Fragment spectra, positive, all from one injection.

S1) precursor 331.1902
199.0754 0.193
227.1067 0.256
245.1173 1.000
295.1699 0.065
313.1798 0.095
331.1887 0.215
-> Composition C20H27O4+; not identified further. Collision energy 27.5.
Possible structures for C20H26O4 [M+H]+ (probability): 0.31 Cc1ccc2c(c1CCC(O)C(C)(C)O)C(=O)C(=O)C(C(C)C)=C2; 0.11 Cc1ccc2c(c1CCC(O)C(C)C)C(=O)C(=O)C(C(C)C)=C2O; 0.58 none of these
Assigned peaks: 199.0754 = C13H11O2+; 227.1067 = C15H15O2+; 245.1173 = C15H17O3+; 295.1699 = C20H23O2+; 313.1798 = C20H25O3+; 331.1887 = C20H27O4+ (precursor)

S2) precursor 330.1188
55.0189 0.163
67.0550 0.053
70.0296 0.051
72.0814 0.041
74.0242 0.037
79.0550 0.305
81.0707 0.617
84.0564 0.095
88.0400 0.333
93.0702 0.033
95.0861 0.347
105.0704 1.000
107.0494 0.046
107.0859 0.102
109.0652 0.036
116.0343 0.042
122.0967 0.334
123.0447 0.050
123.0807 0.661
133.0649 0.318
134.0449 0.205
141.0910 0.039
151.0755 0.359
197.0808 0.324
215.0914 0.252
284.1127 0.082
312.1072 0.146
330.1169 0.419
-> Likely formula C14H19NO8 ([M+H]+, ion C14H20NO8+). Class: Carboxylic acids and derivatives. Collision energy 27.5.
Assigned peaks: 55.0189 = C3H3O+; 67.0550 = C5H7+; 70.0296 = C3H4NO+; 72.0814 = C4H10N+; 79.0550 = C6H7+; 81.0707 = C6H9+; 88.0400 = C3H6NO2+; 95.0861 = C7H11+; 105.0704 = C8H9+; 107.0494 = C7H7O+; 107.0859 = C8H11+; 116.0343 = C4H6NO3+; 122.0967 = C8H12N+; 123.0447 = C7H7O2+; 123.0807 = C8H11O+; 133.0649 = C9H9O+; 134.0449 = C4H8NO4+; 151.0755 = C9H11O2+; 197.0808 = C10H13O4+; 215.0914 = C10H15O5+; 284.1127 = C13H18NO6+; 312.1072 = C14H18NO7+; 330.1169 = C14H20NO8+ (precursor)

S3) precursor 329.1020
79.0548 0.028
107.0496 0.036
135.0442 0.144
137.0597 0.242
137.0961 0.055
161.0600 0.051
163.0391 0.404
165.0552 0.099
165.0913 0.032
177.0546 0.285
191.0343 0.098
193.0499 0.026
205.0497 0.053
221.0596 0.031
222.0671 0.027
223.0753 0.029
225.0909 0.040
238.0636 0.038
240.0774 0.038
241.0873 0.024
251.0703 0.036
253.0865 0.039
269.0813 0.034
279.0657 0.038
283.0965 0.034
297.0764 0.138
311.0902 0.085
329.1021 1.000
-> Composition C18H17O6+; not identified further. Collision energy 27.5.
Assigned peaks: 79.0548 = C6H7+; 107.0496 = C7H7O+; 135.0442 = C8H7O2+; 137.0597 = C8H9O2+; 161.0600 = C10H9O2+; 163.0391 = C9H7O3+; 165.0552 = C9H9O3+; 165.0913 = C10H13O2+; 177.0546 = C10H9O3+; 191.0343 = C10H7O4+; 193.0499 = C10H9O4+; 205.0497 = C11H9O4+; 221.0596 = C15H9O2+; 223.0753 = C15H11O2+; 225.0909 = C15H13O2+; 241.0873 = C15H13O3+; 251.0703 = C16H11O3+; 253.0865 = C16H13O3+; 269.0813 = C16H13O4+; 279.0657 = C17H11O4+; 283.0965 = C17H15O4+; 297.0764 = C17H13O5+; 329.1021 = C18H17O6+ (precursor)

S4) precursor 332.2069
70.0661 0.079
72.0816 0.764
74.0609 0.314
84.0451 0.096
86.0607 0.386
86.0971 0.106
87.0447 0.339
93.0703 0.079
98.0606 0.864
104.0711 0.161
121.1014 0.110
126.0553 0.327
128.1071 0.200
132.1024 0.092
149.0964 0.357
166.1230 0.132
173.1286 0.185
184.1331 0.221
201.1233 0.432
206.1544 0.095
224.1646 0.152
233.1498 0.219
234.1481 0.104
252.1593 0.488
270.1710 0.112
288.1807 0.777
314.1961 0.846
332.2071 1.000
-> Likely formula C16H29NO6 ([M+H]+, ion C16H30NO6+). Class: Carboxylic acids and derivatives. Collision energy 27.5.
Assigned peaks: 70.0661 = C4H8N+; 72.0816 = C4H10N+; 74.0609 = C3H8NO+; 84.0451 = C4H6NO+; 86.0607 = C4H8NO+; 86.0971 = C5H12N+; 87.0447 = C4H7O2+; 93.0703 = C7H9+; 98.0606 = C5H8NO+; 104.0711 = C4H10NO2+; 121.1014 = C9H13+; 126.0553 = C6H8NO2+; 128.1071 = C7H14NO+; 132.1024 = C6H14NO2+; 149.0964 = C10H13O+; 166.1230 = C10H16NO+; 184.1331 = C10H18NO2+; 206.1544 = C13H20NO+; 224.1646 = C13H22NO2+; 252.1593 = C14H22NO3+; 270.1710 = C14H24NO4+; 288.1807 = C14H26NO5+; 314.1961 = C16H28NO5+; 332.2071 = C16H30NO6+ (precursor)

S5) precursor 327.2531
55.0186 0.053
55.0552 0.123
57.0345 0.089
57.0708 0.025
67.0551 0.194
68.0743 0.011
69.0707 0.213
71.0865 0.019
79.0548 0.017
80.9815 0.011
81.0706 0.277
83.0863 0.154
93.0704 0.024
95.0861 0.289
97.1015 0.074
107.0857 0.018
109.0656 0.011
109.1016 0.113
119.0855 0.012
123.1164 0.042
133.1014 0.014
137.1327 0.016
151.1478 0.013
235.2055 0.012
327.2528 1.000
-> Composition C19H35O4+; not identified further. Collision energy 27.5.
Assigned peaks: 55.0186 = C3H3O+; 55.0552 = C4H7+; 57.0345 = C3H5O+; 57.0708 = C4H9+; 67.0551 = C5H7+; 69.0707 = C5H9+; 71.0865 = C5H11+; 79.0548 = C6H7+; 81.0706 = C6H9+; 83.0863 = C6H11+; 93.0704 = C7H9+; 95.0861 = C7H11+; 97.1015 = C7H13+; 107.0857 = C8H11+; 109.1016 = C8H13+; 119.0855 = C9H11+; 123.1164 = C9H15+; 133.1014 = C10H13+; 137.1327 = C10H17+; 151.1478 = C11H19+; 235.2055 = C16H27O+; 327.2528 = C19H35O4+ (precursor)

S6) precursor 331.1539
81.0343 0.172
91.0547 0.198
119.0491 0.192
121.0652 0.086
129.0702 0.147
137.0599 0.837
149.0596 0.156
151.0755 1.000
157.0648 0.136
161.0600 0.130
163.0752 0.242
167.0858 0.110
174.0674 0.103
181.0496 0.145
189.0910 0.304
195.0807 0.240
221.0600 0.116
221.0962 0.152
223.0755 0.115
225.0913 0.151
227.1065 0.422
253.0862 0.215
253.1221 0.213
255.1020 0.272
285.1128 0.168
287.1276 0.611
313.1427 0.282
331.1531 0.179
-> Composition C19H23O5+; not identified further. Collision energy 27.5.
Assigned peaks: 81.0343 = C5H5O+; 91.0547 = C7H7+; 119.0491 = C8H7O+; 121.0652 = C8H9O+; 129.0702 = C10H9+; 137.0599 = C8H9O2+; 149.0596 = C9H9O2+; 151.0755 = C9H11O2+; 157.0648 = C11H9O+; 161.0600 = C10H9O2+; 163.0752 = C10H11O2+; 167.0858 = C13H11+; 174.0674 = C11H10O2+•; 181.0496 = C9H9O4+; 189.0910 = C12H13O2+; 195.0807 = C14H11O+; 221.0962 = C16H13O+; 225.0913 = C15H13O2+; 227.1065 = C15H15O2+; 253.0862 = C16H13O3+; 253.1221 = C17H17O2+; 255.1020 = C16H15O3+; 285.1128 = C17H17O4+; 287.1276 = C17H19O4+; 331.1531 = C19H23O5+ (precursor)

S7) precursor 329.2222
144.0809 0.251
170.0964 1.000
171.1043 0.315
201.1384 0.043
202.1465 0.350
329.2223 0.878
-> Composition C20H29N2O2+; not identified further. Collision energy 27.5.
Assigned peaks: 144.0809 = C10H10N+; 170.0964 = C12H12N+; 171.1043 = C12H13N+•; 201.1384 = C13H17N2+; 202.1465 = C13H18N2+•; 329.2223 = C20H29N2O2+ (precursor)

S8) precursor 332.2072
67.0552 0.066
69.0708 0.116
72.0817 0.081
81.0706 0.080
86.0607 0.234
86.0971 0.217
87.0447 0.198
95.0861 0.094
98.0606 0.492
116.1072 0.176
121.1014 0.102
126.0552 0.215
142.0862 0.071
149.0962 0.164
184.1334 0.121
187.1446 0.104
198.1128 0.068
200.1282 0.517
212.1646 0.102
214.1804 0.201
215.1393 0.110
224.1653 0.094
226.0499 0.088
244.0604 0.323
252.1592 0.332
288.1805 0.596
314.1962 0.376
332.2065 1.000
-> Likely formula C16H29NO6 ([M+H]+, ion C16H30NO6+). Class: Carboxylic acids and derivatives. Collision energy 27.5.
Assigned peaks: 67.0552 = C5H7+; 69.0708 = C5H9+; 72.0817 = C4H10N+; 81.0706 = C6H9+; 86.0607 = C4H8NO+; 86.0971 = C5H12N+; 87.0447 = C4H7O2+; 95.0861 = C7H11+; 98.0606 = C5H8NO+; 116.1072 = C6H14NO+; 121.1014 = C9H13+; 126.0552 = C6H8NO2+; 142.0862 = C7H12NO2+; 149.0962 = C10H13O+; 184.1334 = C10H18NO2+; 198.1128 = C10H16NO3+; 200.1282 = C10H18NO3+; 212.1646 = C12H22NO2+; 214.1804 = C12H24NO2+; 224.1653 = C13H22NO2+; 252.1592 = C14H22NO3+; 288.1805 = C14H26NO5+; 314.1962 = C16H28NO5+; 332.2065 = C16H30NO6+ (precursor)

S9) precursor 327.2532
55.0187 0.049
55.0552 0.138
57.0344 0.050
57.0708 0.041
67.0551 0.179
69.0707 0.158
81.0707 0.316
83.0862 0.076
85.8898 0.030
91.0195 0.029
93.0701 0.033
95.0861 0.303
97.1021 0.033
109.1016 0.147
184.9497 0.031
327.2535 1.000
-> Composition C19H35O4+; not identified further. Collision energy 27.5.
Assigned peaks: 55.0187 = C3H3O+; 55.0552 = C4H7+; 57.0344 = C3H5O+; 57.0708 = C4H9+; 67.0551 = C5H7+; 69.0707 = C5H9+; 81.0707 = C6H9+; 83.0862 = C6H11+; 93.0701 = C7H9+; 95.0861 = C7H11+; 97.1021 = C7H13+; 109.1016 = C8H13+; 327.2535 = C19H35O4+ (precursor)

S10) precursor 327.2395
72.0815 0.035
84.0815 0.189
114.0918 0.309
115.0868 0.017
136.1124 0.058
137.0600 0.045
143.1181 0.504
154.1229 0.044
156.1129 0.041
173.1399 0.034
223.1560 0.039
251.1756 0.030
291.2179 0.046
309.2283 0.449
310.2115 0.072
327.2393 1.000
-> Likely formula C16H30N4O3 ([M+H]+, ion C16H31N4O3+). Collision energy 27.5.
Assigned peaks: 72.0815 = C4H10N+; 84.0815 = C5H10N+; 114.0918 = C6H12NO+; 136.1124 = C9H14N+; 137.0600 = C8H9O2+; 143.1181 = C7H15N2O+; 154.1229 = C9H16NO+; 156.1129 = C7H14N3O+; 173.1399 = C7H17N4O+; 223.1560 = C11H19N4O+; 251.1756 = C14H23N2O2+; 291.2179 = C16H27N4O+; 309.2283 = C16H29N4O2+; 327.2393 = C16H31N4O3+ (precursor)

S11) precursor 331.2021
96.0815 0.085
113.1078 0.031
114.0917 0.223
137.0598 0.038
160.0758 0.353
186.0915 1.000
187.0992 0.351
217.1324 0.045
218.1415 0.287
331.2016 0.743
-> Best ion formula, uncertain: C19H27N2O3+. Collision energy 27.5.
Assigned peaks: 96.0815 = C6H10N+; 114.0917 = C6H12NO+; 160.0758 = C10H10NO+; 186.0915 = C12H12NO+; 187.0992 = C12H13NO+•; 218.1415 = C13H18N2O+•; 331.2016 = C19H27N2O3+ (precursor)

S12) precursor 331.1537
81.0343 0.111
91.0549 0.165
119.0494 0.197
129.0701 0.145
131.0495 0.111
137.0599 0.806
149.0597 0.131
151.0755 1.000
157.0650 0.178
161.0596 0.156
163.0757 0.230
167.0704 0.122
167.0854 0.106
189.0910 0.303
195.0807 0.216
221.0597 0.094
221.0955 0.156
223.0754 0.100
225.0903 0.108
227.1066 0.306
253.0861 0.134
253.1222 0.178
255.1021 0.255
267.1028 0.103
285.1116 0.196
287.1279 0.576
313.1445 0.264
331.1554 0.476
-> Composition C19H23O5+; not identified further. Collision energy 27.5.
Assigned peaks: 81.0343 = C5H5O+; 91.0549 = C7H7+; 119.0494 = C8H7O+; 129.0701 = C10H9+; 131.0495 = C9H7O+; 137.0599 = C8H9O2+; 149.0597 = C9H9O2+; 151.0755 = C9H11O2+; 157.0650 = C11H9O+; 161.0596 = C10H9O2+; 163.0757 = C10H11O2+; 167.0704 = C9H11O3+; 167.0854 = C13H11+; 189.0910 = C12H13O2+; 195.0807 = C14H11O+; 221.0955 = C16H13O+; 227.1066 = C15H15O2+; 253.0861 = C16H13O3+; 253.1222 = C17H17O2+; 255.1021 = C16H15O3+; 267.1028 = C17H15O3+; 285.1116 = C17H17O4+; 287.1279 = C17H19O4+; 313.1445 = C19H21O4+; 331.1554 = C19H23O5+ (precursor)

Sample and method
Study organism: Selaginella moellendorffii
Instrument: Q Exactive
Title: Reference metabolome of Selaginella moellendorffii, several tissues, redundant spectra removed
